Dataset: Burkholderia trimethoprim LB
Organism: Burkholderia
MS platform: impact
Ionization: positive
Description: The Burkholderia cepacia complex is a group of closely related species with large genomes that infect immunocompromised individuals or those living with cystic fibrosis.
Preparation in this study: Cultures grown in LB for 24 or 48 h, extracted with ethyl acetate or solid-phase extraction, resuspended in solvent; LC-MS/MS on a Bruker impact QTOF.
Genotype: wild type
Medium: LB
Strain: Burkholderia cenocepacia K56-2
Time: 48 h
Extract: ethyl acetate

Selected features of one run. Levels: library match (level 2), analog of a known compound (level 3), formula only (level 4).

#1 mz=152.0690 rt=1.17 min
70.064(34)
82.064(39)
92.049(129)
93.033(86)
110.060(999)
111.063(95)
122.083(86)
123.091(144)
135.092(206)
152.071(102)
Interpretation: C8H10NO2+; most likely C8H9NO2 as [M+H]+. No structure assigned. (p = 0.94).
Candidates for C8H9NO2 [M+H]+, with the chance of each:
- Acetaminophen, CC(=O)Nc1ccc(O)cc1, p=0.42
- 2-Acetamidophenol, CC(=O)Nc1ccccc1O, p=0.18
- not listed, p=0.40
Peak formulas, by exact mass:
- 92.049 C6H6N+ loss of C2H4O2
- 93.033 C6H5O+ loss of C2H5NO
- 110.060 C6H8NO+ loss of C2H2O
- 152.071 C8H10NO2+ precursor

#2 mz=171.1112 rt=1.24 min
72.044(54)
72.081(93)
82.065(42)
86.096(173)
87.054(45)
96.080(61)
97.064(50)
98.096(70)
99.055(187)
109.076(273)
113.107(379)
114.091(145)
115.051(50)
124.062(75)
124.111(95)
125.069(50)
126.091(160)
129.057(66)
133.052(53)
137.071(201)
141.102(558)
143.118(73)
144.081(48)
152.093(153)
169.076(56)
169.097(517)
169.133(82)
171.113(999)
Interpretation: C8H15N2O2+; most likely C8H14N2O2 as [M+H]+. No structure assigned. (p = 0.95).
Peak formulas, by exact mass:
- 72.044 C3H6NO+ loss of C5H9NO
- 72.081 C4H10N+ loss of C4H5NO2
- 82.065 C5H8N+ loss of C3H7NO2
- 86.096 C5H12N+ loss of C3H3NO2
- 87.054 C3H7N2O+ loss of C5H8O
- 96.080 C6H10N+ loss of C2H5NO2
- 97.064 C6H9O+ loss of C2H6N2O
- 98.096 C6H12N+ loss of C2H3NO2
- 99.055 C4H7N2O+ loss of C4H8O
- 109.076 C6H9N2+ loss of C2H6O2
- 113.107 C6H13N2+ loss of C2H2O2
- 114.091 C6H12NO+ loss of C2H3NO
- 115.051 C4H7N2O2+ loss of C4H8
- 124.062 C6H8N2O+•
- 126.091 C7H12NO+ loss of CH3NO
- 137.071 C7H9N2O+ loss of CH6O
- 141.102 C7H13N2O+ loss of CH2O
- 143.118 C7H15N2O+ loss of CO
- 152.093 C8H12N2O+•
- 171.113 C8H15N2O2+ precursor

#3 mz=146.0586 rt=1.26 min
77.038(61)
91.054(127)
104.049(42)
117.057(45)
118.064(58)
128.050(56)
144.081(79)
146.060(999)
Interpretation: Composition C9H8NO+; not identified further. (p = 1.00).
Peak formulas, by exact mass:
- 77.038 C6H5+ loss of C3H3NO
- 91.054 C7H7+ loss of C2HNO
- 104.049 C7H6N+ loss of C2H2O
- 117.057 C8H7N+•
- 118.064 C8H8N+ loss of CO
- 128.050 C9H6N+ loss of H2O
- 146.060 C9H8NO+ precursor

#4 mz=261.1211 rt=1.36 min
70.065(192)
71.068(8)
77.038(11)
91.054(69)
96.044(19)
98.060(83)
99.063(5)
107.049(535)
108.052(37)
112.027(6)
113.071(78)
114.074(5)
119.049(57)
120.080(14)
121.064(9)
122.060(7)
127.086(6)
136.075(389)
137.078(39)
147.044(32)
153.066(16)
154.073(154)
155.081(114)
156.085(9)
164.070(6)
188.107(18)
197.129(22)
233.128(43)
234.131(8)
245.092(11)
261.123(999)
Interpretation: Neutral formula C14H16N2O3 ([M+H]+); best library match cyclo(tyrosyl-prolyl), SMILES O=C1C(Cc2ccc(O)cc2)N=C(O)C2CCCN12. A positional isomer or stereoisomer could give the same spectrum.
Peak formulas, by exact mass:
- 70.065 C4H8N+ pyrrolinium (proline/pyrrolidine immonium)
- 91.054 C7H7+ benzyl/tropylium
- 98.060 C5H8NO+
- 107.049 C7H7O+ hydroxybenzyl
- 113.071 C5H9N2O+
- 119.049 C8H7O+
- 127.086 C6H11N2O+
- 136.075 C8H10NO+ tyrosine immonium
- 147.044 C9H7O2+
- 153.066 C7H9N2O2+ (piece *C1N=C(O)C2CCCN2C1=O)
- 154.073 C7H10N2O2+•
- 155.081 C7H11N2O2+ (piece *C1N=C(O)C2CCCN2C1=O)
- 188.107 C12H14NO+ loss of C2H3NO2
- 233.128 C13H17N2O2+ loss of CO
- 261.123 C14H17N2O3+ precursor

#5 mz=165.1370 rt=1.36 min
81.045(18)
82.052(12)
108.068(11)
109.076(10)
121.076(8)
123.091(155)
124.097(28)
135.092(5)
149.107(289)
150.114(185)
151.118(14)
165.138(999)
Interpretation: C10H17N2+; most likely C10H16N2 as [M+H]+. No structure assigned. (p = 0.93).
Candidates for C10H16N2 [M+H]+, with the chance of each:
- CC(C)c1cnc2n1CCCC2, p=0.07
- 2,5-Diisopropyl-pyrazine, CC(C)c1cnc(C(C)C)cn1, p=0.04
- not listed, p=0.89
Peak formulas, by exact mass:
- 81.045 C4H5N2+ loss of C6H12
- 123.091 C7H11N2+ loss of C3H6
- 149.107 C9H13N2+ loss of CH4
- 150.114 C9H14N2+•
- 165.138 C10H17N2+ precursor

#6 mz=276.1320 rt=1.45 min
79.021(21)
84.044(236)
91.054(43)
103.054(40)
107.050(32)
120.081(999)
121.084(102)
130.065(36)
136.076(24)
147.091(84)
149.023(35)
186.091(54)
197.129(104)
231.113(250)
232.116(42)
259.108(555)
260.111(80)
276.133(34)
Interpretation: Composition C14H18N3O3+; not identified further. (p = 1.00).
Candidates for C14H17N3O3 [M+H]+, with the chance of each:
- Cyclo(S-Phe-S-Gln), NC(=O)CCC1NC(=O)C(Cc2ccccc2)NC1=O, p=0.30
- not listed, p=0.70
Peak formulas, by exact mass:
- 84.044 C4H6NO+
- 91.054 C7H7+
- 103.054 C8H7+
- 120.081 C8H10N+
- 147.091 C9H11N2+
- 186.091 C12H12NO+ loss of C2H6N2O2
- 231.113 C13H15N2O2+ loss of CH3NO
- 259.108 C14H15N2O3+ loss of NH3
- 276.133 C14H18N3O3+ precursor

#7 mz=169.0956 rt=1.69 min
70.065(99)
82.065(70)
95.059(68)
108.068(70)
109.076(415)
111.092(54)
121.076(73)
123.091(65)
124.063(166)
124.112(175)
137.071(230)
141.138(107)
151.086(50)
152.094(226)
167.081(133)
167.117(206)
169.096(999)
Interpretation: Best ion formula, uncertain: C8H13N2O2+. This ion alone may not settle the call. (p = 0.87).
Peak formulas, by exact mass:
- 70.065 C4H8N+ loss of C4H5NO2
- 82.065 C5H8N+ loss of C3H5NO2
- 95.059 C5H7N2+ loss of C3H6O2
- 108.068 C6H8N2+•
- 109.076 C6H9N2+ loss of C2H4O2
- 111.092 C6H11N2+ loss of C2H2O2
- 121.076 C7H9N2+ loss of CH4O2
- 123.091 C7H11N2+ loss of CH2O2
- 124.063 C6H8N2O+•
- 137.071 C7H9N2O+ loss of CH4O
- 151.086 C8H11N2O+ loss of H2O
- 152.094 C8H12N2O+•
- 169.096 C8H13N2O2+ precursor

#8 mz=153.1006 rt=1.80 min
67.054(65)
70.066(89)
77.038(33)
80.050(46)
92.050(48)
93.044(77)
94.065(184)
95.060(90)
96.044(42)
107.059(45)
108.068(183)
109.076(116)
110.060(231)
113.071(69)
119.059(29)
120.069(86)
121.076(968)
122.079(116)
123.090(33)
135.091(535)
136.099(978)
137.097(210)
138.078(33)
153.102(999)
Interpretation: Composition C8H13N2O+; not identified further. (p = 1.00).
Peak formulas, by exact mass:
- 67.054 C5H7+ loss of C3H6N2O
- 70.066 C4H8N+ loss of C4H5NO
- 80.050 C5H6N+ loss of C3H7NO
- 92.050 C6H6N+ loss of C2H7NO
- 93.044 C5H5N2+ loss of C3H8O
- 94.065 C6H8N+ loss of C2H5NO
- 95.060 C5H7N2+ loss of C3H6O
- 96.044 C5H6NO+ loss of C3H7N
- 107.059 C6H7N2+ loss of C2H6O
- 108.068 C6H8N2+•
- 109.076 C6H9N2+ loss of C2H4O
- 110.060 C6H8NO+ loss of C2H5N
- 113.071 C5H9N2O+ loss of C3H4
- 121.076 C7H9N2+ loss of CH4O
- 135.091 C8H11N2+ loss of H2O
- 136.099 C8H12N2+•
- 153.102 C8H13N2O+ precursor

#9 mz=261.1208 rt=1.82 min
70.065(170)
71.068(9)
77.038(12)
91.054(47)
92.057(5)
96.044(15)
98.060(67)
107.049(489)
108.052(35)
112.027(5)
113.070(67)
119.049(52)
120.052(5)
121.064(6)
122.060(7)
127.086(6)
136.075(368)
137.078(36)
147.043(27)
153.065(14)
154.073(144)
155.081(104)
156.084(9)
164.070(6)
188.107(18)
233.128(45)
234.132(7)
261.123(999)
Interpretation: Putatively cyclo(tyrosyl-prolyl) (C14H16N2O3, [M+H]+): O=C1C(Cc2ccc(O)cc2)N=C(O)C2CCCN12 Regioisomers cannot be ruled out by MS2.
Peak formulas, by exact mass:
- 70.065 C4H8N+ pyrrolinium (proline/pyrrolidine immonium)
- 91.054 C7H7+ benzyl/tropylium
- 98.060 C5H8NO+
- 107.049 C7H7O+ hydroxybenzyl
- 113.070 C5H9N2O+
- 119.049 C8H7O+
- 127.086 C6H11N2O+
- 136.075 C8H10NO+ tyrosine immonium
- 147.043 C9H7O2+
- 153.065 C7H9N2O2+ (piece *C1N=C(O)C2CCCN2C1=O)
- 154.073 C7H10N2O2+•
- 155.081 C7H11N2O2+ (piece *C1N=C(O)C2CCCN2C1=O)
- 188.107 C12H14NO+ loss of C2H3NO2
- 233.128 C13H17N2O2+ loss of CO
- 261.123 C14H17N2O3+ precursor

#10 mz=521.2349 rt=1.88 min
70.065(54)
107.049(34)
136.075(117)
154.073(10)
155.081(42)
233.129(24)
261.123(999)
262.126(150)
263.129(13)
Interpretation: Composition C28H33N4O6+; not identified further. Class: Carboxylic acids and derivatives. (p = 1.00).
Peak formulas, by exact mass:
- 70.065 C4H8N+
- 136.075 C8H10NO+
- 155.081 C7H11N2O2+
- 261.123 C14H17N2O3+

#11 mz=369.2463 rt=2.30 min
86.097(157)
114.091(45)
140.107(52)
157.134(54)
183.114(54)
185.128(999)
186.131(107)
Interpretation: Composition C18H33N4O4+; not identified further. (p = 0.99).
Peak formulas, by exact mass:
- 86.097 C5H12N+
- 114.091 C6H12NO+
- 140.107 C8H14NO+
- 157.134 C8H17N2O+
- 185.128 C9H17N2O2+

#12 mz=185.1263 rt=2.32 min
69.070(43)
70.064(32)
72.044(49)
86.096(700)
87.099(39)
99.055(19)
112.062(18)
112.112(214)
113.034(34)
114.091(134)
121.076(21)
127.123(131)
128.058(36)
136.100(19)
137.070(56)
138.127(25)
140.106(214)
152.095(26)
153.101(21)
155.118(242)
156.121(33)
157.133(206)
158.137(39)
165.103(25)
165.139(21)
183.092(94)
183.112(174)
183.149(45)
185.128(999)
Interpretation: C9H17N2O2+; most likely C9H16N2O2 as [M+H]+. No structure assigned. Class: Carboxylic acids and derivatives. (p = 0.92).
Candidates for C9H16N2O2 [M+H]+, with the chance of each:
- 3-methyl-6-(2-methylpropyl)piperazine-2,5-dione, CC(C)CC1NC(=O)C(C)NC1=O, p=0.26
- 3-[(2S)-Butan-2-yl]-6-methylpiperazine-2,5-dione, CCC(C)C1NC(=O)C(C)NC1=O, p=0.09
- not listed, p=0.65
Peak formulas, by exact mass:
- 69.070 C5H9+
- 70.064 C4H8N+
- 72.044 C3H6NO+
- 86.096 C5H12N+ loss of C4H5NO2
- 112.112 C7H14N+ loss of C2H3NO2
- 113.034 C4H5N2O2+ loss of C5H12
- 114.091 C6H12NO+ loss of C3H5NO
- 127.123 C7H15N2+ loss of C2H2O2
- 137.070 C7H9N2O+ loss of C2H8O
- 140.106 C8H14NO+ loss of CH3NO
- 155.118 C8H15N2O+ loss of CH2O
- 157.133 C8H17N2O+ loss of CO
- 185.128 C9H17N2O2+ precursor

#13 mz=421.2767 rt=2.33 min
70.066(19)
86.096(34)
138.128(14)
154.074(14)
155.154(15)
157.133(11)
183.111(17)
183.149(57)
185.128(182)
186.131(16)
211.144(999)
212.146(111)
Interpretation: Composition C22H37N4O4+; not identified further. (p = 1.00).
Peak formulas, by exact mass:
- 183.149 C10H19N2O+
- 185.128 C9H17N2O2+
- 211.144 C11H19N2O2+

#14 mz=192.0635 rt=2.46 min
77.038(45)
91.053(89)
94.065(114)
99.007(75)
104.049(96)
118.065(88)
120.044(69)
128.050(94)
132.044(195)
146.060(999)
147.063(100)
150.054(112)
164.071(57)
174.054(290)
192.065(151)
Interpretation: C10H10NO3+; most likely C10H9NO3 as [M+H]+. No structure assigned. (p = 0.86).
Peak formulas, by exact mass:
- 77.038 C6H5+
- 91.053 C7H7+
- 94.065 C6H8N+ loss of C4H2O3
- 99.007 C4H3O3+ loss of C6H7N
- 104.049 C7H6N+ loss of C3H4O3
- 118.065 C8H8N+ loss of C2H2O3
- 120.044 C7H6NO+ loss of C3H4O2
- 128.050 C9H6N+ loss of CH2O2 + H2O
- 132.044 C8H6NO+ loss of C2H4O2
- 146.060 C9H8NO+ loss of CH2O2
- 150.054 C8H8NO2+ loss of C2H2O
- 164.071 C9H10NO2+ loss of CO
- 174.054 C10H8NO2+ loss of H2O
- 192.065 C10H10NO3+ precursor

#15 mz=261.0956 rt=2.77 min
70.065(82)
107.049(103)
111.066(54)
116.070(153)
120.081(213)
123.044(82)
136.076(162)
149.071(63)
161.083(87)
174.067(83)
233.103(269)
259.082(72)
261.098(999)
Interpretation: Composition C12H13N4O3+; not identified further. (p = 0.98).
Peak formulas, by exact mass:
- 70.065 C4H8N+
- 107.049 C7H7O+
- 111.066 C4H7N4+
- 120.081 C8H10N+
- 123.044 C7H7O2+
- 136.076 C8H10NO+
- 149.071 C8H9N2O+
- 161.083 C10H11NO+•
- 233.103 C11H13N4O2+ loss of CO
- 261.098 C12H13N4O3+ precursor

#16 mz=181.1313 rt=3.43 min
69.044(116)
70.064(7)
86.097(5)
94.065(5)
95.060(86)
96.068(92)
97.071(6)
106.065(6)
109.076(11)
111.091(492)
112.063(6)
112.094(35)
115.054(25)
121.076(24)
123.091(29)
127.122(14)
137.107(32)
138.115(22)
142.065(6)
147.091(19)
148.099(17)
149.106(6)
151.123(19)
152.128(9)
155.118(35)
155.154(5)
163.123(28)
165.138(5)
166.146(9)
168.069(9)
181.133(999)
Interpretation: C10H17N2O+; most likely C10H16N2O as [M+H]+. No structure assigned. (p = 0.91).
Candidates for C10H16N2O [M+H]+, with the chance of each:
- 2-(2-propan-2-ylimidazol-1-yl)cyclobutan-1-ol, CC(C)c1nccn1C1CCC1O, p=0.12
- not listed, p=0.88
Peak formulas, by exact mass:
- 69.044 C3H5N2+
- 95.060 C5H7N2+ loss of C5H10O
- 111.091 C6H11N2+ loss of C4H6O
- 121.076 C7H9N2+ loss of C3H8O
- 123.091 C7H11N2+ loss of C3H6O
- 137.107 C8H13N2+ loss of C2H4O
- 155.118 C8H15N2O+ loss of C2H2
- 163.123 C10H15N2+ loss of H2O
- 181.133 C10H17N2O+ precursor

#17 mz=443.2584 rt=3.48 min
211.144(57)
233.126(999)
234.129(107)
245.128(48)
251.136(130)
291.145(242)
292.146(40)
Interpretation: Composition C22H36N4NaO4+; not identified further. (p = 0.97).
Peak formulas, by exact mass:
- 211.144 C11H19N2O2+
- 233.126 C11H18N2NaO2+
- 245.128 C14H17N2O2+
- 251.136 C11H20N2NaO3+

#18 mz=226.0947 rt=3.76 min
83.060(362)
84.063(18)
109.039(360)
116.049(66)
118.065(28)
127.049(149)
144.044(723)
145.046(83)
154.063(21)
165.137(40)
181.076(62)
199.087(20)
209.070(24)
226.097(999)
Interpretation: C13H12N3O+; most likely C13H11N3O as [M+H]+. No structure assigned. (p = 1.00).
Candidates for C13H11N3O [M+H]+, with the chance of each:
- 1H-indol-3-yl-(1-methylimidazol-2-yl)methanone, Cn1ccnc1C(=O)c1c[nH]c2ccccc12, p=0.10
- not listed, p=0.90
Peak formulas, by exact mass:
- 83.060 C4H7N2+
- 109.039 C5H5N2O+
- 116.049 C8H6N+
- 144.044 C9H6NO+ loss of C4H6N2
- 181.076 C12H9N2+ loss of CH3NO
- 226.097 C13H12N3O+ precursor
